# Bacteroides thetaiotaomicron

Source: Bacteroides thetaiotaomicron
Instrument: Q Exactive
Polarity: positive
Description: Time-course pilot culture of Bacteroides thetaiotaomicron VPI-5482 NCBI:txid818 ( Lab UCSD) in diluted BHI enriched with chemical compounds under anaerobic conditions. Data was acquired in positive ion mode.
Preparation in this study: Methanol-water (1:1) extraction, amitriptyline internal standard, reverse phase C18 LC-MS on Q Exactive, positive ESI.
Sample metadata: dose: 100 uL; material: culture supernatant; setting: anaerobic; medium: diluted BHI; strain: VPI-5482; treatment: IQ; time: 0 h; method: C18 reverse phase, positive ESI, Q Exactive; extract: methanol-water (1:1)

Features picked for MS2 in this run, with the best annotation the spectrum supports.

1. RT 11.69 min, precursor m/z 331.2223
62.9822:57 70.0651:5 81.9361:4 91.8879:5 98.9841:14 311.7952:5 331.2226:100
Unassigned.

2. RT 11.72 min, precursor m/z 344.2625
55.0548:5[C4H7+] 57.0705:6[C4H9+] 58.9955:7[C2H3S+] 67.0547:6[C5H7+] 69.0702:17[C5H9+] 81.0701:19[C6H9+] 83.0858:17[C6H11+] 87.0265:16[C4H7S+] 95.0856:20[C7H11+] 97.1011:14[C7H13+] 101.0422:5[C5H9S+] 109.1013:15[C8H13+] 123.1168:5[C9H15+] 240.2691:37[C16H34N+] 255.2150:7[C16H31S+ (C3H7NO2 lost)] 298.2565:22[C18H36NS+ (CH2O2 lost)] 327.2364:10[C19H35O2S+ (NH3 lost)] 344.2631:100[C19H38NO2S+ precursor]
Likely formula C19H37NO2S ([M+H]+, ion C19H38NO2S+). Estimated probability 0.96.
Ranked candidates for C19H37NO2S [M+H]+: 0.21 CCCCCCCCCCCCCCCC1NC(C(=O)O)CS1 (in silico); 0.79 not listed

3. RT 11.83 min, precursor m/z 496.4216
89.0598:100 133.0861:61 177.1122:14 283.1754:59[C12H27O7+]
Likely formula C26H54O7 ([M+NH4]+, ion C26H58NO7+). Estimated probability 0.92.
Ranked candidates for C26H54O7 [M+NH4]+: 0.30 3,6,9,12,15,18-Hexaoxadotriacontan-1-ol, CCCCCCCCCCCCCCOCCOCCOCCOCCOCCOCCO; 0.07 CCCCCCCCCCCCC(C)OCCOCCOCCOCCOCCOCCO (in silico); 0.63 not listed

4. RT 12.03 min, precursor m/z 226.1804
67.0547:33[C5H7+] 79.0545:23[C6H7+] 81.0701:90[C6H9+] 83.0857:22[C6H11+] 93.0700:32[C7H9+] 95.0856:83[C7H11+] 107.0857:62[C8H11+] 121.1013:30[C9H13+] 131.0857:50[C10H11+ (C3H13NO2 lost)] 147.1169:19[C11H15+ (C2H9NO2 lost)] 149.1325:21[C11H17+ (C2H7NO2 lost)] 163.1482:38[C12H19+ (CH5NO2 lost)] 173.1327:100[C13H17+ (2 H2O + NH3 lost)] 180.1748:25[C12H22N+ (CH2O2 lost)] 191.1432:21[C13H19O+ (H2O + NH3 lost)] 209.1540:22[C13H21O2+ (NH3 lost)] 211.1232:38 226.1802:61[C13H24NO2+ precursor]
Composition C13H24NO2+; not identified further. Estimated probability 1.00.

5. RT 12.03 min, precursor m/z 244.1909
55.0547:32[C4H7+] 67.0546:45[C5H7+] 69.0703:18[C5H9+] 79.0545:39[C6H7+] 81.0701:100[C6H9+] 83.0857:44[C6H11+] 91.0543:16[C7H7+] 93.0700:59[C7H9+] 95.0856:84[C7H11+] 97.0650:20[C6H9O+] 97.1012:27[C7H13+] 107.0857:56[C8H11+] 121.1013:31[C9H13+] 131.0858:46[C10H11+] 163.1482:46[C12H19+ (CH7NO3 lost)] 173.1328:16[C13H17+ (H9NO3 lost)] 181.1591:18[C12H21O+ (CH5NO2 lost)] 226.1819:28
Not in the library, but it fragments like Brassylic acid (O=C(O)CCCCCCCCCCCC(=O)O) offset by -0.9840 = +HN -O. (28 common, 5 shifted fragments) Likely C13H25NO3, observed as [M+H]+. Most simply O replaced by NH (such as acid to amide), position undetermined. The link is tentative.

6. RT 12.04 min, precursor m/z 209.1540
59.0371:20 67.0547:40[C5H7+] 79.0545:17[C6H7+] 81.0701:99[C6H9+] 93.0700:36[C7H9+] 95.0856:100[C7H11+] 97.0649:17[C6H9O+] 107.0856:34[C8H11+] 109.1014:22[C8H13+] 114.0916:13 121.1015:15[C9H13+ (C4H8O2 lost)] 131.0858:29[C10H11+ (C3H10O2 lost)] 149.0963:15[C10H13O+ (C3H8O lost)] 149.1329:22[C11H17+ (C2H4O2 lost)] 163.1479:17[C12H19+ (CH2O2 lost)] 173.1327:56[C13H17+ (2 H2O lost)] 191.1436:19[C13H19O+ (H2O lost)] 209.1540:66[C13H21O2+ precursor]
Composition C13H21O2+; not identified further. Estimated probability 1.00.

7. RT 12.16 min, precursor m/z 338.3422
55.0548:18[C4H7+] 57.0704:26[C4H9+] 69.0703:44[C5H9+] 71.0859:26[C5H11+] 81.0702:25[C6H9+] 83.0858:53[C6H11+] 95.0858:23[C7H11+] 97.1014:48[C7H13+] 107.0856:14[C8H11+] 109.1012:16[C8H13+] 111.1168:19[C8H15+] 121.1013:16[C9H13+] 135.1168:21[C10H15+] 149.1326:15[C11H17+] 256.2638:16 303.3069:27 321.3164:31[C22H41O+ (NH3 lost)] 338.3424:100[C22H44NO+ precursor]
FA 22:1 amide, C22H43NO, [M+H]+ (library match). The chain is known only by its carbons and double bonds.

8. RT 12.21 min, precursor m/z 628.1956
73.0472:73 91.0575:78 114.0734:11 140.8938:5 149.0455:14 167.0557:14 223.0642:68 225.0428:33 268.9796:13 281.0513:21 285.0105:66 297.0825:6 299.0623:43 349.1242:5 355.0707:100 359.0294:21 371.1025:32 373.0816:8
Unknown.
